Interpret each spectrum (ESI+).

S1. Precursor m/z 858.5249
strong (>30%): 207.9984 [C3H8NNaO6P+]
medium (5-30%): 184.0732 651.5325 673.5159 723.9471 771.4894 858.5210 [precursor]
ID: C46H78NNaO10P+; most likely C46H78NO10P as [M+Na]+. No structure assigned. Likely class: Glycerophospholipids. Confidence 0.93. Retention time: 27.2 min.

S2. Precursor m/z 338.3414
strong (>30%): 338.3418 [precursor]
medium (5-30%): 70.9907 83.0861 [C6H11+] 97.1017 [C7H13+] 111.1171 [C8H15+] 303.3048 [C22H39+ loss of H2O + NH3] 321.3151 [C22H41O+ loss of NH3]
weak (<5%): 57.0708 [C4H9+] 69.0709 [C5H9+] 70.9952 71.0863 [C5H11+] 81.0706 [C6H9+] 95.0860 [C7H11+] 109.1016 [C8H13+] 114.0917 [C6H12NO+] 128.1074 [C7H14NO+] 135.1172 [C10H15+] 149.1326 [C11H17+]
ID: C22H44NO+; most likely C22H43NO as [M+H]+. No structure assigned. Likely class: Fatty Acyls. Confidence 0.99. Retention time: 27.2 min.

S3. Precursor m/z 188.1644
strong (>30%): 130.1228 [C7H16NO+ loss of C3H6O] 188.1637 [precursor]
medium (5-30%): 86.0973 [C5H12N+] 88.0765 [C4H10NO+] 102.0920 [C5H12NO+ loss of C5H10O] 112.1126 [C7H14N+ loss of C3H8O2] 113.0966 [C7H13O+ loss of C3H9NO] 113.1077 126.1277 [C8H16N+ loss of C2H6O2] 128.1074 [C7H14NO+ loss of C3H8O] 153.0915 170.1173 170.1540 [C10H20NO+ loss of H2O]
weak (<5%): 58.0661 [C3H8N+] 72.0813 [C4H10N+] 84.0817 [C5H10N+] 85.0767 144.1383 [C8H18NO+ loss of C2H4O]
ID: Composition C10H22NO2+; not identified further. Confidence 1.00. Retention time: 27.2 min.

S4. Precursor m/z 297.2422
strong (>30%): 279.2317 [C18H31O2+ loss of H2O] 281.0526
medium (5-30%): 81.0706 [C6H9+] 95.0861 [C7H11+] 109.1018 [C8H13+] 261.2209 [C18H29O+ loss of 2 H2O] 286.7493 289.1088
weak (<5%): 95.0190
ID: Composition C18H33O3+; not identified further. Confidence 1.00. Retention time: 27.2 min.

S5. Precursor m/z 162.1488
strong (>30%): 144.1383 [C8H18NO+ loss of H2O] 162.1489 [precursor]
medium (5-30%): 58.0660 [C3H8N+] 76.0764 [C3H10NO+ loss of C5H10O] 86.0970 [C5H12N+ loss of C3H8O2] 102.0919 [C5H12NO+ loss of C3H8O] 126.1280 [C8H16N+ loss of 2 H2O] 127.1118 [C8H15O+ loss of H2O + NH3]
ID: Composition C8H20NO2+; not identified further. Confidence 0.99. Retention time: 27.2 min.

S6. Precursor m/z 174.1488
strong (>30%): 114.0917 [C6H12NO+ loss of C3H8O]
medium (5-30%): 71.9724 71.9764 72.0815 [C4H10N+] 132.1023 [C6H14NO2+ loss of C3H6] 139.0758 156.1388 [C9H18NO+ loss of H2O] 174.1491 [precursor]
weak (<5%): 116.1071 [C6H14NO+ loss of C3H6O]
ID: C9H20NO2+; most likely C9H19NO2 as [M+H]+. No structure assigned. Confidence 0.96. Retention time: 27.2 min.
Possible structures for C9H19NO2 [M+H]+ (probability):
0.14 CC(=O)CC(C)NC(C)(C)CO (in silico)
0.86 something else

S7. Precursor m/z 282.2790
strong (>30%): 282.2788 [precursor]
weak (<5%): 95.0804 97.1014 [C7H13+] 109.1019 [C8H13+] 121.1012 [C9H13+] 160.9126 247.2419 [C18H31+ loss of H2O + NH3] 265.2517 [C18H33O+ loss of NH3] 277.8778
ID: Composition C18H36NO+; not identified further. Confidence 1.00. Retention time: 27.2 min.

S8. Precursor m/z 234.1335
strong (>30%): 217.1071 [C10H17O5+ loss of NH3]
medium (5-30%): 71.0682 173.0808 [C8H13O4+ loss of C2H7NO]
weak (<5%): 155.0706 [C8H11O3+ loss of C2H9NO2]
ID: Composition C10H20NO5+; not identified further. Confidence 1.00. Retention time: 27.2 min.

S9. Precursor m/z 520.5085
strong (>30%): 177.0546 264.2689 [C18H34N+] 502.4987 [C34H64NO+ loss of H2O] 520.5073 [precursor]
medium (5-30%): 195.0665 213.0762 233.1180
weak (<5%): 57.0709 269.1385
ID: Level 3: Cer 18:1;O2/16:0 | C34H67NO3 | [M+H-H2O]+. Double-bond positions are not determined. Retention time: 27.3 min.

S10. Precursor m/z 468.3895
strong (>30%): 133.0861 283.1751 [C12H27O7+]
medium (5-30%): 71.0722 71.0765 89.0603 177.1125 239.1507
ID: C24H54NO7+; most likely C24H50O7 as [M+NH4]+. No structure assigned. Likely class: Organooxygen compounds. Confidence 0.91. Retention time: 27.3 min.
Possible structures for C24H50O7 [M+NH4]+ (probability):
0.30 Hexaethylene glycol monododecyl ether, CCCCCCCCCCCCOCCOCCOCCOCCOCCOCCO
0.07 CCCCCCCCCCC(C)OCCOCCOCCOCCOCCOCCO (in silico)
0.07 CC(C)CC(C)CC(CC(C)C)OCCOCCOCCOCCOCCOCCO
0.56 something else

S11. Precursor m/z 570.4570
strong (>30%): 89.0602 [C4H9O2+] 133.0862 [C6H13O3+] 177.1121 [C8H17O4+] 371.2267 [C16H35O9+]
medium (5-30%): 283.1743 [C12H27O7+] 327.2023 [C14H31O8+] 570.4641 [precursor]
weak (<5%): 96.9495 171.8127 221.0148 221.1392 [C10H21O5+] 528.8516
ID: C29H64NO9+; most likely C29H60O9 as [M+NH4]+. No structure assigned. Confidence 0.93. Retention time: 27.3 min.
Possible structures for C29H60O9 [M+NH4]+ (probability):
0.23 CCCCCCCCCCCC(C)OCCOCCOCCOCCOCCOCCOCCOCCO
0.06 CCCCCCCCCCCCCOCCOCCOCCOCCOCCOCCOCCOCCO
0.03 CCCCCCC(CCCCCC)OCCOCCOCCOCCOCCOCCOCCOCCO (in silico)
0.68 something else

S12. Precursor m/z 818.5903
strong (>30%): 633.5808 [C41H77O4+]
medium (5-30%): 71.0193 184.0733
ID: PS 38:1, C44H84NO10P, [M+H]+; phosphatidylserine by its class-specific fragments. Sum composition; the individual chains are not resolved. Retention time: 27.3 min.

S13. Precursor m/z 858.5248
strong (>30%): 207.9981 [C3H8NNaO6P+]
medium (5-30%): 184.0730 651.5287 673.5145 771.4868 858.5140
weak (<5%): 673.6169
ID: C46H78NNaO10P+; most likely C46H78NO10P as [M+Na]+. No structure assigned. Confidence 0.94. Retention time: 27.3 min.

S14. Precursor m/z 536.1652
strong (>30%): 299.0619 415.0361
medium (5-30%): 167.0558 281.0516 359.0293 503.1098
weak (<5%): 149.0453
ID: No annotation. Retention time: 27.4 min.

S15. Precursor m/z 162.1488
strong (>30%): 144.1384 [C8H18NO+ loss of H2O] 162.1490 [precursor]
medium (5-30%): 58.0661 [C3H8N+] 70.9579 76.0764 [C3H10NO+ loss of C5H10O] 86.0972 [C5H12N+ loss of C3H8O2] 102.0918 [C5H12NO+ loss of C3H8O] 126.1280 [C8H16N+ loss of 2 H2O] 127.1119 [C8H15O+ loss of H2O + NH3]
ID: Composition C8H20NO2+; not identified further. Confidence 0.99. Retention time: 27.4 min.

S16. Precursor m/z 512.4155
strong (>30%): 89.0605 [C4H9O2+] 133.0860 [C6H13O3+] 327.2015 [C14H31O8+]
medium (5-30%): 177.1128 [C8H17O4+] 395.8780 495.3876 [C26H55O8+ loss of NH3]
weak (<5%): 231.2058 462.3417
ID: C26H58NO8+; most likely C26H54O8 as [M+NH4]+. No structure assigned. Likely class: Organooxygen compounds. Confidence 0.96. Retention time: 27.4 min.
Possible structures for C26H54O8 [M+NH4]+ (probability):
0.18 Dodecylheptaglycol, CCCCCCCCCCCCOCCOCCOCCOCCOCCOCCOCCO
0.07 CCCCCCCCCCC(C)OCCOCCOCCOCCOCCOCCOCCO (in silico)
0.06 CCCCCCCC(CCCC)OCCOCCOCCOCCOCCOCCOCCO
0.69 something else

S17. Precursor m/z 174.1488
strong (>30%): 114.0916 [C6H12NO+ loss of C3H8O]
medium (5-30%): 72.0815 [C4H10N+] 132.1017 [C6H14NO2+ loss of C3H6] 139.0755 156.1388 [C9H18NO+ loss of H2O] 174.1496 [precursor]
weak (<5%): 72.0452 [C3H6NO+] 98.0970 [C6H12N+ loss of C3H8O2] 130.9798 157.0861
ID: C9H20NO2+; most likely C9H19NO2 as [M+H]+. No structure assigned. Confidence 0.97. Retention time: 27.4 min.
Possible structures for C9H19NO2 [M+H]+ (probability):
0.14 CC(=O)CC(C)NC(C)(C)CO (in silico)
0.86 something else

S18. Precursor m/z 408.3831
strong (>30%): 390.3730 [C26H48NO+ loss of H2O] 408.3835 [precursor]
medium (5-30%): 168.1383 [C10H18NO+] 195.1227 264.2689 [C18H34N+]
weak (<5%): 97.1017 [C7H13+] 282.2782 [C18H36NO+]
ID: Composition C26H50NO2+; not identified further. Confidence 0.99. Retention time: 27.4 min.

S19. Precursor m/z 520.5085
strong (>30%): 177.0549 264.2685 [C18H34N+] 502.4984 [C34H64NO+ loss of H2O] 520.5095 [precursor]
medium (5-30%): 57.0708 [C4H9+] 71.9639 133.0860 195.0658 213.0767 233.1171 280.2641 [C18H34NO+]
weak (<5%): 71.0864 [C5H11+] 85.1018 [C6H13+] 251.1302 269.1386 299.0626 300.0609
ID: Lipid: Cer 18:1;O2/16:0 (C34H67NO3, [M+H-H2O]+). Double-bond positions are not determined. Retention time: 27.5 min.

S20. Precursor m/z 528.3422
strong (>30%): 430.3654 [C26H49NNaO2+ loss of H3PO4] 528.3425 [precursor]
ID: Lipid CerP 26:1;O2 (C26H52NO6P, [M+Na]+); chains and positions are not fixed. Confidence 0.94. Retention time: 27.5 min.

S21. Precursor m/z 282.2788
strong (>30%): 282.2787 [precursor]
medium (5-30%): 265.2538 [C18H33O+ loss of NH3]
weak (<5%): 247.2428 [C18H31+ loss of H2O + NH3] 275.7467
ID: Composition C18H36NO+; not identified further. Likely class: Fatty Acyls. Confidence 1.00. Retention time: 27.5 min.

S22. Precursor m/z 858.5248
strong (>30%): 207.9982 [C3H8NNaO6P+]
medium (5-30%): 184.0734 651.5309 673.5137 673.6172 771.4919 [C43H73NaO8P+ loss of C3H5NO2] 858.5287 [precursor]
ID: C46H78NNaO10P+; most likely C46H78NO10P as [M+Na]+. No structure assigned. Likely class: Glycerophospholipids. Confidence 0.94. Retention time: 27.5 min.

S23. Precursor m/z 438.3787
strong (>30%): 133.0860 239.1489 [C10H23O6+]
medium (5-30%): 89.0603 155.0105 177.1128 421.3546
ID: C23H52NO6+; most likely C23H48O6 as [M+NH4]+. No structure assigned. Likely class: Organooxygen compounds. Confidence 0.96. Retention time: 27.6 min.
Possible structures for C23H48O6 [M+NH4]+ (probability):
0.16 2-[2-[2-[2-(2-tridecoxyethoxy)ethoxy]ethoxy]ethoxy]ethanol, CCCCCCCCCCCCCOCCOCCOCCOCCOCCO
0.08 CCCCCCCCCCCC(C)OCCOCCOCCOCCOCCO (in silico)
0.03 CC(C)CC(C)CCCC(C)CCOCCOCCOCCOCCOCCO
0.73 something else

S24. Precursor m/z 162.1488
strong (>30%): 144.1384 [C8H18NO+ loss of H2O] 162.1489 [precursor]
medium (5-30%): 58.0659 [C3H8N+] 76.0763 [C3H10NO+ loss of C5H10O] 86.0969 [C5H12N+ loss of C3H8O2] 102.0919 [C5H12NO+ loss of C3H8O] 126.1282 [C8H16N+ loss of 2 H2O] 127.1119 [C8H15O+ loss of H2O + NH3]
weak (<5%): 78.0194
ID: Composition C8H20NO2+; not identified further. Confidence 0.99. Retention time: 27.6 min.

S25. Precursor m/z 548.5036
strong (>30%): 107.0495 [C7H7O+] 149.0597 [C9H9O2+] 167.0702 [C9H11O3+] 419.3517 [C27H47O3+]
medium (5-30%): 205.1223 [C13H17O2+]
weak (<5%): 163.1118 [C11H15O+] 475.4146 [C31H55O3+ loss of C4H11N]
ID: Irganox 1076, CCCCCCCCCCCCCCCCCCOC(=O)CCc1cc(C(C)(C)C)c(O)c(C(C)(C)C)c1 or a close isomer (C35H62O3, [M+NH4]+). Likely class: Fatty Acyls. Confidence 0.91. Retention time: 27.6 min.
Possible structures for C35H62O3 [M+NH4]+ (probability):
0.40 Irganox 1076, CCCCCCCCCCCCCCCCCCOC(=O)CCc1cc(C(C)(C)C)c(O)c(C(C)(C)C)c1
0.60 something else

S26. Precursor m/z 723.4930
strong (>30%): 603.5342 [C37H72NaO4+] 625.5168 [C39H70NaO4+ loss of H3PO4] 723.4935 [precursor]
medium (5-30%): 120.9664
ID: C39H73NaO8P+; most likely C39H73O8P as [M+Na]+. No structure assigned. Likely class: Glycerophospholipids. Confidence 0.97. Retention time: 27.6 min.

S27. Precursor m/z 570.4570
strong (>30%): 89.0605 [C4H9O2+] 133.0860 [C6H13O3+] 177.1120 [C8H17O4+] 371.2273 [C16H35O9+]
medium (5-30%): 184.0723 283.1749 [C12H27O7+] 327.2007 [C14H31O8+] 570.4561 [precursor]
weak (<5%): 107.8555
ID: C29H64NO9+; most likely C29H60O9 as [M+NH4]+. No structure assigned. Confidence 0.93. Retention time: 27.6 min.
Possible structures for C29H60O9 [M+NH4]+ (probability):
0.23 CCCCCCCCCCCC(C)OCCOCCOCCOCCOCCOCCOCCOCCO
0.06 CCCCCCCCCCCCCOCCOCCOCCOCCOCCOCCOCCOCCO
0.03 CCCCCCC(CCCCCC)OCCOCCOCCOCCOCCOCCOCCOCCO (in silico)
0.68 something else

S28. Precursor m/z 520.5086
strong (>30%): 177.0547 264.2685 [C18H34N+] 502.4989 [C34H64NO+ loss of H2O] 520.5092 [precursor]
medium (5-30%): 195.0659 213.0763 233.1172
weak (<5%): 57.0710 71.0865 [C5H11+] 149.0603 223.0636 269.1375 280.2633 [C18H34NO+] 468.9277
ID: Cer 18:1;O2/16:0, C34H67NO3, [M+H-H2O]+; ceramide by its class-specific fragments. Double-bond positions are not determined. Retention time: 27.6 min.

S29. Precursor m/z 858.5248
strong (>30%): 207.9982 [C3H8NNaO6P+]
medium (5-30%): 184.0739 651.5366 [C43H71O4+] 673.5131 673.6132 771.4882 858.5230 [precursor]
ID: C46H78NNaO10P+; most likely C46H78NO10P as [M+Na]+. No structure assigned. Likely class: Glycerophospholipids. Confidence 0.94. Retention time: 27.7 min.

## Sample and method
Sample origin: Mus musculus
Instrument: Q Exactive
Sample: material: whole brain; genotype: wild type; extract: chloroform lipid extract, 3x diluted
Title: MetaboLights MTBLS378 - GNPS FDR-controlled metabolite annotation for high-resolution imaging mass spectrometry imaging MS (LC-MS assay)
